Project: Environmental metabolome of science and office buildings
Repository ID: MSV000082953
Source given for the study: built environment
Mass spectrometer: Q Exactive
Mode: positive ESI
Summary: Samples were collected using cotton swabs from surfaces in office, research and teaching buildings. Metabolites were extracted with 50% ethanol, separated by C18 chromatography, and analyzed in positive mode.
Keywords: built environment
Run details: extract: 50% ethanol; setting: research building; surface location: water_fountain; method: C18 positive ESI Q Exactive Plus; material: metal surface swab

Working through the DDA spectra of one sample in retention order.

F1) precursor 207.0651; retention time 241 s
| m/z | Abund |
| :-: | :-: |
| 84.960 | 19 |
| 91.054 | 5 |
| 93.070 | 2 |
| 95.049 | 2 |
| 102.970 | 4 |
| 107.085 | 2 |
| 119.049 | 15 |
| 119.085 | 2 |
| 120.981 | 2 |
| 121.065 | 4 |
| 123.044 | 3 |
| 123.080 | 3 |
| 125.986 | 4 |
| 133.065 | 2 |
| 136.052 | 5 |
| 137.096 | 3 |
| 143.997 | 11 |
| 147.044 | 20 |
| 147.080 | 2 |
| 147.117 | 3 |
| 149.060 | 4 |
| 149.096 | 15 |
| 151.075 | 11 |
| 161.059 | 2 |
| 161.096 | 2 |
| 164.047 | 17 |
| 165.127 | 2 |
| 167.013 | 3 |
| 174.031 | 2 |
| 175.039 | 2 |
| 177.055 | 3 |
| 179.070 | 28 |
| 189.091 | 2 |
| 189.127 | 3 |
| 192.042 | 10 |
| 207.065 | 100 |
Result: C11H11O4+; most likely C11H10O4 as [M+H]+. No structure assigned.
Assigned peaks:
  207.065 C11H11O4+ (precursor)
  192.042 C10H8O4+•
  179.070 C10H11O3+ loss of CO
  177.055 C10H9O3+ loss of CH2O
  175.039 C10H7O3+ loss of CH4O
  164.047 C9H8O3+•
  161.059 C10H9O2+ loss of CH2O2
  151.075 C9H11O2+ loss of C2O2
  149.060 C9H9O2+ loss of C2H2O2
  147.044 C9H7O2+ loss of C2H4O2
  136.052 C8H8O2+•
  133.065 C9H9O+ loss of C2H2O3
  123.080 C8H11O+ loss of C3O3
  123.044 C7H7O2+ loss of C4H4O2
  121.065 C8H9O+ loss of C3H2O3
  119.085 C9H11+ loss of C2O4
  119.049 C8H7O+ loss of C3H4O3
  107.085 C8H11+ loss of C3O4
  95.049 C6H7O+
  93.070 C7H9+
  91.054 C7H7+

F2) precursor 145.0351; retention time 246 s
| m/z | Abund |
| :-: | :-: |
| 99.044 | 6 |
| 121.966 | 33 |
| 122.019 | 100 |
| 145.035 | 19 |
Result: Not annotated.

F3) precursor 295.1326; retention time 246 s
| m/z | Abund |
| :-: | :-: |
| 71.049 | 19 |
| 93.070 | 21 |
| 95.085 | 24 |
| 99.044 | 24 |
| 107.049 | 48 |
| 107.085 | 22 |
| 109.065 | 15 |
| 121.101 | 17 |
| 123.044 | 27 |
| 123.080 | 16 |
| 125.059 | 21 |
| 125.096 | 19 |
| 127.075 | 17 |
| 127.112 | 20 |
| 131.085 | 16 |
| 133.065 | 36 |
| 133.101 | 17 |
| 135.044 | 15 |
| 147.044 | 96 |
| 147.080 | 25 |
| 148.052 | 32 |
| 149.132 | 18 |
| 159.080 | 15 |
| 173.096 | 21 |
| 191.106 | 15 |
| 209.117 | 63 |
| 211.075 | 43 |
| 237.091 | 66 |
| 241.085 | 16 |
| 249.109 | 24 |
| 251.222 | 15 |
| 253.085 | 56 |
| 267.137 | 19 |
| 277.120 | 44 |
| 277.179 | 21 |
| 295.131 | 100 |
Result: The ion is C19H19O3+.
Assigned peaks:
  295.131 C19H19O3+ (precursor)
  267.137 C18H19O2+ loss of CO
  253.085 C16H13O3+ loss of C3H6
  241.085 C15H13O3+ loss of C4H6
  237.091 C16H13O2+ loss of C3H6O
  211.075 C14H11O2+ loss of C5H8O
  191.106 C12H15O2+
  173.096 C12H13O+
  159.080 C11H11O+
  148.052 C9H8O2+•
  147.080 C10H11O+
  147.044 C9H7O2+
  135.044 C8H7O2+
  133.101 C10H13+
  133.065 C9H9O+
  131.085 C10H11+
  127.075 C7H11O2+
  125.096 C8H13O+
  125.059 C7H9O2+
  123.080 C8H11O+
  123.044 C7H7O2+
  121.101 C9H13+
  109.065 C7H9O+
  107.085 C8H11+
  107.049 C7H7O+
  99.044 C5H7O2+
  95.085 C7H11+
  93.070 C7H9+
  71.049 C4H7O+

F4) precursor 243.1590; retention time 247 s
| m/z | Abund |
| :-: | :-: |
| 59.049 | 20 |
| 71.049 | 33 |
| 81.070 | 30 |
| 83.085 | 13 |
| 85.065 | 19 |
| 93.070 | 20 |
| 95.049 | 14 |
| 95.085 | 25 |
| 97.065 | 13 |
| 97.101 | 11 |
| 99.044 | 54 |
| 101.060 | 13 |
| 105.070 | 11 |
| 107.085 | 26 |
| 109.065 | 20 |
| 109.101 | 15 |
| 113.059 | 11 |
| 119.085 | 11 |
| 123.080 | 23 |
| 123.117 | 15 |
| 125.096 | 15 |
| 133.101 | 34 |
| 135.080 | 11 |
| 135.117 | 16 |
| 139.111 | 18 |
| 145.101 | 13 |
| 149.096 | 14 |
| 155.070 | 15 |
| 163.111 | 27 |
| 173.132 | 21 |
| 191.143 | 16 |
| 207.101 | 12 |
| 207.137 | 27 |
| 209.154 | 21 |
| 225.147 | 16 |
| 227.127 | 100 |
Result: C13H23O4+; most likely C13H22O4 as [M+H]+. No structure assigned.
Assigned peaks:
  227.127 C12H19O4+ loss of CH4
  207.137 C13H19O2+ loss of 2 H2O
  163.111 C11H15O+ loss of C2H8O3
  155.070 C8H11O3+ loss of C5H12O
  149.096 C10H13O+ loss of C3H10O3
  145.101 C11H13+ loss of C2H10O4
  139.111 C9H15O+
  135.117 C10H15+
  133.101 C10H13+
  125.096 C8H13O+
  123.117 C9H15+
  123.080 C8H11O+
  119.085 C9H11+
  113.059 C6H9O2+
  109.101 C8H13+
  109.065 C7H9O+
  107.085 C8H11+
  105.070 C8H9+
  101.060 C5H9O2+
  99.044 C5H7O2+
  97.101 C7H13+
  97.065 C6H9O+
  95.085 C7H11+
  95.049 C6H7O+
  93.070 C7H9+
  85.065 C5H9O+
  83.085 C6H11+
  81.070 C6H9+
  71.049 C4H7O+
  59.049 C3H7O+

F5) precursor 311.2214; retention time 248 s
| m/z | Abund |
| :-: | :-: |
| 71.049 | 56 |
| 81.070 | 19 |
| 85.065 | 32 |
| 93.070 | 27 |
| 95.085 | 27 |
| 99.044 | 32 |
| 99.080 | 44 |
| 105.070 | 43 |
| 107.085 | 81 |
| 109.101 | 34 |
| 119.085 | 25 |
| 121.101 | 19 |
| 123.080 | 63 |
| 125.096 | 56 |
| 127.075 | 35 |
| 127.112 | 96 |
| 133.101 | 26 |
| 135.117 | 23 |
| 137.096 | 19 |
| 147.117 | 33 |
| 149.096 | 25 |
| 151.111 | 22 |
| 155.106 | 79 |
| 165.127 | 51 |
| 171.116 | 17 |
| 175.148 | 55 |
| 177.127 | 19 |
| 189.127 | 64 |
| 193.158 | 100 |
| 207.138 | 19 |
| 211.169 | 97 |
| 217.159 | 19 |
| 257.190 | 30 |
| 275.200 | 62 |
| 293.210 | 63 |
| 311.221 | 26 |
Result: The ion is C18H31O4+.
Assigned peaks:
  311.221 C18H31O4+ (precursor)
  293.210 C18H29O3+ loss of H2O
  275.200 C18H27O2+ loss of 2 H2O
  257.190 C18H25O+ loss of 3 H2O
  217.159 C15H21O+ loss of C3H10O3
  211.169 C13H23O2+
  207.138 C13H19O2+
  193.158 C13H21O+
  177.127 C12H17O+
  175.148 C13H19+
  171.116 C13H15+
  165.127 C11H17O+
  155.106 C9H15O2+
  151.111 C10H15O+
  149.096 C10H13O+
  147.117 C11H15+
  137.096 C9H13O+
  135.117 C10H15+
  133.101 C10H13+
  127.112 C8H15O+
  127.075 C7H11O2+
  125.096 C8H13O+
  123.080 C8H11O+
  121.101 C9H13+
  119.085 C9H11+
  109.101 C8H13+
  107.085 C8H11+
  105.070 C8H9+
  99.080 C6H11O+
  99.044 C5H7O2+
  95.085 C7H11+
  93.070 C7H9+
  85.065 C5H9O+
  81.070 C6H9+
  71.049 C4H7O+

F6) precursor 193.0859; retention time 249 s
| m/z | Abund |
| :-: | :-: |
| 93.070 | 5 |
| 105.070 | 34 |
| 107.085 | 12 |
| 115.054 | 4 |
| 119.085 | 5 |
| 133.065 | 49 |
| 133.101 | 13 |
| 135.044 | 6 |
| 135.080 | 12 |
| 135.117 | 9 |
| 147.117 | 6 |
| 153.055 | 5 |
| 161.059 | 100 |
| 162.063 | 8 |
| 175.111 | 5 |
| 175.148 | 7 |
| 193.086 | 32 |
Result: The ion is C11H13O3+.
Assigned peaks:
  193.086 C11H13O3+ (precursor)
  161.059 C10H9O2+ loss of CH4O
  153.055 C8H9O3+ loss of C3H4
  135.080 C9H11O+ loss of C2H2O2
  135.044 C8H7O2+ loss of C3H6O
  133.065 C9H9O+ loss of C2H4O2
  119.085 C9H11+ loss of C2H2O3
  115.054 C9H7+ loss of C2H6O3
  107.085 C8H11+ loss of C3H2O3
  105.070 C8H9+ loss of C3H4O3
  93.070 C7H9+

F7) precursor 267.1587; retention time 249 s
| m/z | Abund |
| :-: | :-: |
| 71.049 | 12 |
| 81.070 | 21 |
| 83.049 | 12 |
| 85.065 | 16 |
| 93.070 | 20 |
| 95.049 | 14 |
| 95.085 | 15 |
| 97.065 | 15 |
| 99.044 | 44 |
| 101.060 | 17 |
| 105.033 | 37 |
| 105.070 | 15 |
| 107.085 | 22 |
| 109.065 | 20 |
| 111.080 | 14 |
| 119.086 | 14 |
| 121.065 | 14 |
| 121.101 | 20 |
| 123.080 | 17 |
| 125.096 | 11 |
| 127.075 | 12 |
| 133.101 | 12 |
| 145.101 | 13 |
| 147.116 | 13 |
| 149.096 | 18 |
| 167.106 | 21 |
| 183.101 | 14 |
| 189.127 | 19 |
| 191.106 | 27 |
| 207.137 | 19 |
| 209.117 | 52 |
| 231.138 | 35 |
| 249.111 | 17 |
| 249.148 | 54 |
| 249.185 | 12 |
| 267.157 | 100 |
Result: Unknown.

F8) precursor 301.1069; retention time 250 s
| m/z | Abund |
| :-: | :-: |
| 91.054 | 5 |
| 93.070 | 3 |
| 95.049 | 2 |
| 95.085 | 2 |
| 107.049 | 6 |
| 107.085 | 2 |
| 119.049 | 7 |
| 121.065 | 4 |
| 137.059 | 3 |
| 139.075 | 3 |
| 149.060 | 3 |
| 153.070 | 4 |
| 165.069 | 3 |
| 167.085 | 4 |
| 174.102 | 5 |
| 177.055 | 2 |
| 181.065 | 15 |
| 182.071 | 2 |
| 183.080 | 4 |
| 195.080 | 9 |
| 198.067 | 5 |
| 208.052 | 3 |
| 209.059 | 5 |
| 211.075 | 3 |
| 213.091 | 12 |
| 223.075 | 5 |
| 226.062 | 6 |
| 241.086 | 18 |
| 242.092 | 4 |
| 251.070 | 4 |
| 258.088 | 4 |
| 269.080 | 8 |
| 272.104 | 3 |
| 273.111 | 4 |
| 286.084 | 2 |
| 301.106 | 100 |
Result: C17H17O5+; most likely C17H16O5 as [M+H]+. No structure assigned.
Assigned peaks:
  301.106 C17H17O5+ (precursor)
  286.084 C16H14O5+•
  273.111 C16H17O4+ loss of CO
  272.104 C16H16O4+•
  269.080 C16H13O4+ loss of CH4O
  258.088 C15H14O4+•
  251.070 C16H11O3+ loss of CH6O2
  241.086 C15H13O3+ loss of C2H4O2
  226.062 C14H10O3+•
  223.075 C15H11O2+ loss of C2H6O3
  213.091 C14H13O2+ loss of C3H4O3
  211.075 C14H11O2+ loss of C3H6O3
  209.059 C14H9O2+ loss of C3H8O3
  208.052 C14H8O2+•
  198.067 C13H10O2+•
  195.080 C14H11O+
  183.080 C13H11O+
  182.071 C13H10O+•
  181.065 C13H9O+
  177.055 C10H9O3+
  167.085 C13H11+
  165.069 C13H9+
  153.070 C12H9+
  149.060 C9H9O2+
  139.075 C8H11O2+
  137.059 C8H9O2+
  121.065 C8H9O+
  119.049 C8H7O+
  107.085 C8H11+
  107.049 C7H7O+
  95.085 C7H11+
  95.049 C6H7O+
  93.070 C7H9+
  91.054 C7H7+

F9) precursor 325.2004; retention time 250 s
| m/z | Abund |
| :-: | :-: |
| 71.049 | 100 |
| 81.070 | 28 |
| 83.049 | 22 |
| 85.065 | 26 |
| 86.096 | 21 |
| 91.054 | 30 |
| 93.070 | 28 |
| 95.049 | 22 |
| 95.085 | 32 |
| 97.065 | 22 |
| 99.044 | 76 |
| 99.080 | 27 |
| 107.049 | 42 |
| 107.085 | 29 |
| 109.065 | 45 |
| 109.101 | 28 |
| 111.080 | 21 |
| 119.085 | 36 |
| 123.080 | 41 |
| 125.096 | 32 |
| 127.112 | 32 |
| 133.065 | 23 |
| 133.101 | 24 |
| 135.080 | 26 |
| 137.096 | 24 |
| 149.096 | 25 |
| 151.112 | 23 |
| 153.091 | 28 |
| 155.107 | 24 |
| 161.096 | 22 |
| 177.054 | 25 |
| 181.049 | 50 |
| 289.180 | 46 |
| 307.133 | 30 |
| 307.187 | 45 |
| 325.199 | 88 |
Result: Precursor ion composition C18H29O5+; no structure assigned.
Assigned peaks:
  325.199 C18H29O5+ (precursor)
  289.180 C18H25O3+ loss of 2 H2O
  181.049 C9H9O4+
  177.054 C10H9O3+
  161.096 C11H13O+
  155.107 C9H15O2+
  153.091 C9H13O2+
  151.112 C10H15O+
  149.096 C10H13O+
  137.096 C9H13O+
  135.080 C9H11O+
  133.101 C10H13+
  133.065 C9H9O+
  127.112 C8H15O+
  125.096 C8H13O+
  123.080 C8H11O+
  119.085 C9H11+
  111.080 C7H11O+
  109.101 C8H13+
  109.065 C7H9O+
  107.085 C8H11+
  107.049 C7H7O+
  99.080 C6H11O+
  99.044 C5H7O2+
  97.065 C6H9O+
  95.085 C7H11+
  95.049 C6H7O+
  93.070 C7H9+
  91.054 C7H7+
  85.065 C5H9O+
  83.049 C5H7O+
  81.070 C6H9+
  71.049 C4H7O+

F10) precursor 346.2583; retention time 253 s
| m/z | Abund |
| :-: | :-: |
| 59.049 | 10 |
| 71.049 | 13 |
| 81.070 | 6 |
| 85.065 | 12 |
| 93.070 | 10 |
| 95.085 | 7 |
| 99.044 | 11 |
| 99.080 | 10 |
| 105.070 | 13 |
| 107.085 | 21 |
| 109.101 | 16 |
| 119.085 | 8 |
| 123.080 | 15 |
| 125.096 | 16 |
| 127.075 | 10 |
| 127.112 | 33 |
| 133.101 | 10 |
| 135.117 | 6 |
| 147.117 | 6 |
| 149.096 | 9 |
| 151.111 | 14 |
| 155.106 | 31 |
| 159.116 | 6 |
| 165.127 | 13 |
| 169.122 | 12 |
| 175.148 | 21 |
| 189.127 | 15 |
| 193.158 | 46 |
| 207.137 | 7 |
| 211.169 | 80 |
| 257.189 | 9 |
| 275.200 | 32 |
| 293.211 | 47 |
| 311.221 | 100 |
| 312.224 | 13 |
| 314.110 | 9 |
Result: C18H36NO5+; most likely C18H32O5 as [M+NH4]+. No structure assigned.
Assigned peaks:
  311.221 C18H31O4+ loss of H2O + NH3
  293.211 C18H29O3+ loss of 2 H2O + NH3
  275.200 C18H27O2+ loss of H9NO3
  257.189 C18H25O+ loss of H11NO4
  211.169 C13H23O2+
  189.127 C13H17O+
  175.148 C13H19+
  169.122 C10H17O2+
  165.127 C11H17O+
  159.116 C12H15+
  155.106 C9H15O2+
  151.111 C10H15O+
  149.096 C10H13O+
  147.117 C11H15+
  135.117 C10H15+
  133.101 C10H13+
  127.112 C8H15O+
  127.075 C7H11O2+
  125.096 C8H13O+
  123.080 C8H11O+
  119.085 C9H11+
  109.101 C8H13+
  107.085 C8H11+
  105.070 C8H9+
  99.080 C6H11O+
  99.044 C5H7O2+
  95.085 C7H11+
  93.070 C7H9+
  85.065 C5H9O+
  81.070 C6H9+
  71.049 C4H7O+
  59.049 C3H7O+

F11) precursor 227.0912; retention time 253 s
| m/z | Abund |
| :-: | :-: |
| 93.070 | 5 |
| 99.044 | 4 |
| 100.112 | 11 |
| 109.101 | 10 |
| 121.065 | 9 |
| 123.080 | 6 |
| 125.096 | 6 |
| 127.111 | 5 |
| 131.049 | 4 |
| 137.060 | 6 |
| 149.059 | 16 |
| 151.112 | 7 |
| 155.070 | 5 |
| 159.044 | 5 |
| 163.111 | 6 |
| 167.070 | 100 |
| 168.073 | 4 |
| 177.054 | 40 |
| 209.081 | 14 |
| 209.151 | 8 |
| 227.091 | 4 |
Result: C11H15O5+; most likely C11H14O5 as [M+H]+. No structure assigned.
Assigned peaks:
  227.091 C11H15O5+ (precursor)
  209.081 C11H13O4+ loss of H2O
  177.054 C10H9O3+ loss of CH6O2
  167.070 C9H11O3+ loss of C2H4O2
  159.044 C10H7O2+ loss of CH8O3
  155.070 C8H11O3+ loss of C3H4O2
  149.059 C9H9O2+ loss of C2H6O3
  137.060 C8H9O2+ loss of C3H6O3
  131.049 C9H7O+ loss of C2H8O4
  127.111 C8H15O+ loss of C3O4
  125.096 C8H13O+
  123.080 C8H11O+
  121.065 C8H9O+
  109.101 C8H13+
  99.044 C5H7O2+
  93.070 C7H9+

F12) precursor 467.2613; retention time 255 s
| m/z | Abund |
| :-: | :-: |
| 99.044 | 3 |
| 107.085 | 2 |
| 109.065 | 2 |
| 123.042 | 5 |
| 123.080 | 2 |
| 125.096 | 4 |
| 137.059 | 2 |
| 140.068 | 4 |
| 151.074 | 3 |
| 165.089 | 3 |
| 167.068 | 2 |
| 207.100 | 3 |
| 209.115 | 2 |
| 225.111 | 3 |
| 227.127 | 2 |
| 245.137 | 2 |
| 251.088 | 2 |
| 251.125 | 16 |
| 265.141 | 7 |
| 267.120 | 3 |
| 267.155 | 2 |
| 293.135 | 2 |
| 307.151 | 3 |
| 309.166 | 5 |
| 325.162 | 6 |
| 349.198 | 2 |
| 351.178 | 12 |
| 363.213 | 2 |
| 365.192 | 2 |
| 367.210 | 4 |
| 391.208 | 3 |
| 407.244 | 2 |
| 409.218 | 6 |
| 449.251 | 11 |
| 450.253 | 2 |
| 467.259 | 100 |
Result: C23H40NaO8+; most likely C23H40O8 as [M+Na]+. No structure assigned.
Assigned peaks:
  467.259 C23H40NaO8+ (precursor)
  449.251 C23H38NaO7+ loss of H2O
  409.218 C20H34NaO7+ loss of C3H6O
  391.208 C20H32NaO6+ loss of C3H8O2
  367.210 C18H32NaO6+
  365.192 C18H30NaO6+
  363.213 C19H32NaO5+
  351.178 C17H28NaO6+
  349.198 C18H30NaO5+
  325.162 C15H26NaO6+
  309.166 C15H26NaO5+
  307.151 C15H24NaO5+
  293.135 C14H22NaO5+
  267.120 C12H20NaO5+
  265.141 C13H22NaO4+
  251.125 C12H20NaO4+
  251.088 C11H16NaO5+
  245.137 C12H21O5+
  227.127 C12H19O4+
  209.115 C10H18NaO3+
  207.100 C10H16NaO3+
  167.068 C7H12NaO3+
  165.089 C8H14NaO2+
  137.059 C8H9O2+
  125.096 C8H13O+
  123.080 C8H11O+
  123.042 C5H8NaO2+
  109.065 C7H9O+
  107.085 C8H11+
  99.044 C5H7O2+

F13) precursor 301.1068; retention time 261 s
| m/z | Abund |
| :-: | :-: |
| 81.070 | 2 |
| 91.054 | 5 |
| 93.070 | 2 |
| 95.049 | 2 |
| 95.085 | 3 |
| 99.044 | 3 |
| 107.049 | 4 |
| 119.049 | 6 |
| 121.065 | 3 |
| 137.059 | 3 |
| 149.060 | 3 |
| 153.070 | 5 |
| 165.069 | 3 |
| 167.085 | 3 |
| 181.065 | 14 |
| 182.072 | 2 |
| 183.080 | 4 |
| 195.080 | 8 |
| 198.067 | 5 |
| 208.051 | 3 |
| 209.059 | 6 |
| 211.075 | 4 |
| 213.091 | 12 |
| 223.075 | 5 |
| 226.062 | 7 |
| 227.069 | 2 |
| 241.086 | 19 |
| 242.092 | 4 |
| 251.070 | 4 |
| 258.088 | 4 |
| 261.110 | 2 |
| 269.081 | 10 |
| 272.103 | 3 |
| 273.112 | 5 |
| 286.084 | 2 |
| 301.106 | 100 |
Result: C17H17O5+; most likely C17H16O5 as [M+H]+. No structure assigned.
Assigned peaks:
  301.106 C17H17O5+ (precursor)
  286.084 C16H14O5+•
  273.112 C16H17O4+ loss of CO
  272.103 C16H16O4+•
  269.081 C16H13O4+ loss of CH4O
  258.088 C15H14O4+•
  251.070 C16H11O3+ loss of CH6O2
  241.086 C15H13O3+ loss of C2H4O2
  226.062 C14H10O3+•
  223.075 C15H11O2+ loss of C2H6O3
  213.091 C14H13O2+ loss of C3H4O3
  211.075 C14H11O2+ loss of C3H6O3
  209.059 C14H9O2+ loss of C3H8O3
  208.051 C14H8O2+•
  198.067 C13H10O2+•
  195.080 C14H11O+
  183.080 C13H11O+
  182.072 C13H10O+•
  181.065 C13H9O+
  167.085 C13H11+
  165.069 C13H9+
  153.070 C12H9+
  149.060 C9H9O2+
  137.059 C8H9O2+
  121.065 C8H9O+
  119.049 C8H7O+
  107.049 C7H7O+
  99.044 C5H7O2+
  95.085 C7H11+
  95.049 C6H7O+
  93.070 C7H9+
  91.054 C7H7+
  81.070 C6H9+

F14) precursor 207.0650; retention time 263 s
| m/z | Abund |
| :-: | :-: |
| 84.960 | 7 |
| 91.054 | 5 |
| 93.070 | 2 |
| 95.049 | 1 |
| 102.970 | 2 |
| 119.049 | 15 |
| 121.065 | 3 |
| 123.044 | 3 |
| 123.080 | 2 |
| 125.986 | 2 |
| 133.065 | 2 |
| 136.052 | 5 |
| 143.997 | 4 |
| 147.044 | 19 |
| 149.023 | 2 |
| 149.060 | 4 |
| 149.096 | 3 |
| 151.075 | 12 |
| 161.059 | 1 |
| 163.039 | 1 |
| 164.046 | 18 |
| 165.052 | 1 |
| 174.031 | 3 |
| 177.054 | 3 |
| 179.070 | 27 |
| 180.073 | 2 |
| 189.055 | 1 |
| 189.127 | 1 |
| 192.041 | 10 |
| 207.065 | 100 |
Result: C11H11O4+; most likely C11H10O4 as [M+H]+. No structure assigned.
Assigned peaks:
  207.065 C11H11O4+ (precursor)
  192.041 C10H8O4+•
  189.055 C11H9O3+ loss of H2O
  179.070 C10H11O3+ loss of CO
  177.054 C10H9O3+ loss of CH2O
  174.031 C10H6O3+•
  164.046 C9H8O3+•
  163.039 C9H7O3+ loss of C2H4O
  161.059 C10H9O2+ loss of CH2O2
  151.075 C9H11O2+ loss of C2O2
  149.060 C9H9O2+ loss of C2H2O2
  149.023 C8H5O3+ loss of C3H6O
  147.044 C9H7O2+ loss of C2H4O2
  136.052 C8H8O2+•
  133.065 C9H9O+ loss of C2H2O3
  123.080 C8H11O+ loss of C3O3
  123.044 C7H7O2+ loss of C4H4O2
  121.065 C8H9O+ loss of C3H2O3
  119.049 C8H7O+ loss of C3H4O3
  95.049 C6H7O+
  93.070 C7H9+
  91.054 C7H7+

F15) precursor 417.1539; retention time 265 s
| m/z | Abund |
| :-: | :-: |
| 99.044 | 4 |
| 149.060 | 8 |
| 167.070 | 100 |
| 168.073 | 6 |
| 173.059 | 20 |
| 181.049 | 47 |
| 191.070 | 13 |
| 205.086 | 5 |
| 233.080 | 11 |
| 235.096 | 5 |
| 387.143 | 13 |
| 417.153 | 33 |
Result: The ion is C22H25O8+. Likely class: Furanoid lignans.
Assigned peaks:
  417.153 C22H25O8+ (precursor)
  387.143 C21H23O7+ loss of CH2O
  235.096 C13H15O4+
  233.080 C13H13O4+
  205.086 C12H13O3+
  191.070 C11H11O3+
  181.049 C9H9O4+
  173.059 C11H9O2+
  167.070 C9H11O3+
  149.060 C9H9O2+
  99.044 C5H7O2+

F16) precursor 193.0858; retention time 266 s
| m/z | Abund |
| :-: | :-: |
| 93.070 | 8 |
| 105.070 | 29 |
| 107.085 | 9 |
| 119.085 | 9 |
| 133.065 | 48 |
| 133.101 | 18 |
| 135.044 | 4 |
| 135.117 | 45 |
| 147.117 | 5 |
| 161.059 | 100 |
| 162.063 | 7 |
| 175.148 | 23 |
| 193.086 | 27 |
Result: The ion is C11H13O3+.
Assigned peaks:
  193.086 C11H13O3+ (precursor)
  161.059 C10H9O2+ loss of CH4O
  135.044 C8H7O2+ loss of C3H6O
  133.065 C9H9O+ loss of C2H4O2
  119.085 C9H11+ loss of C2H2O3
  107.085 C8H11+ loss of C3H2O3
  105.070 C8H9+ loss of C3H4O3
  93.070 C7H9+

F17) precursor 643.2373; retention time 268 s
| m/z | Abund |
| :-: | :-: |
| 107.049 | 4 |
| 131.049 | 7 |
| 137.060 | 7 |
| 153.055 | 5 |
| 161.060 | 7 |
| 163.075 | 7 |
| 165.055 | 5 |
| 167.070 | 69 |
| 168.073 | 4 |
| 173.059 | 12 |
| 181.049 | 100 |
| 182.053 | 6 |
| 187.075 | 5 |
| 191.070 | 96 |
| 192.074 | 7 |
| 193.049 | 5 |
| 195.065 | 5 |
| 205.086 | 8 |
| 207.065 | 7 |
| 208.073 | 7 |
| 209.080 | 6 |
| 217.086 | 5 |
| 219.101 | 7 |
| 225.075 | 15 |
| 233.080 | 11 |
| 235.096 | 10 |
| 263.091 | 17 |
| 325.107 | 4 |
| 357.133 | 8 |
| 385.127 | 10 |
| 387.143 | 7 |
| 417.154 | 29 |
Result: C33H39O13+; most likely C33H38O13 as [M+H]+. No structure assigned.
Assigned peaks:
  417.154 C22H25O8+
  387.143 C21H23O7+
  385.127 C21H21O7+
  357.133 C20H21O6+
  325.107 C19H17O5+
  263.091 C14H15O5+
  235.096 C13H15O4+
  233.080 C13H13O4+
  225.075 C11H13O5+
  219.101 C13H15O3+
  217.086 C13H13O3+
  209.080 C11H13O4+
  207.065 C11H11O4+
  205.086 C12H13O3+
  195.065 C10H11O4+
  193.049 C10H9O4+
  191.070 C11H11O3+
  187.075 C12H11O2+
  181.049 C9H9O4+
  173.059 C11H9O2+
  167.070 C9H11O3+
  165.055 C9H9O3+
  163.075 C10H11O2+
  161.060 C10H9O2+
  153.055 C8H9O3+
  137.060 C8H9O2+
  131.049 C9H7O+
  107.049 C7H7O+

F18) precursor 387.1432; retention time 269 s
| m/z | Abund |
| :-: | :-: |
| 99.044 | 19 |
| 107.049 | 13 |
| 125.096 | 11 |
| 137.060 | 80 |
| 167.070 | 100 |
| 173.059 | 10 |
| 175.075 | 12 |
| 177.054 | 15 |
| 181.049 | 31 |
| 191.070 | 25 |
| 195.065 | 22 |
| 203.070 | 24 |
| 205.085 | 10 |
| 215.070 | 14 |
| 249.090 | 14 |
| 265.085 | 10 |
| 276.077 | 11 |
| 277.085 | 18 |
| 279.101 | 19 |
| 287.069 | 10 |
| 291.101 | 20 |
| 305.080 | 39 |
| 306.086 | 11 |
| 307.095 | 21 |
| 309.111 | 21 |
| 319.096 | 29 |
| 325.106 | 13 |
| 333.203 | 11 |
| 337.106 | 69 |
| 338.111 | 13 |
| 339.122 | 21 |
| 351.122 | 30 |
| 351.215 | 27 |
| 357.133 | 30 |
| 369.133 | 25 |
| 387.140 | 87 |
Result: No annotation.
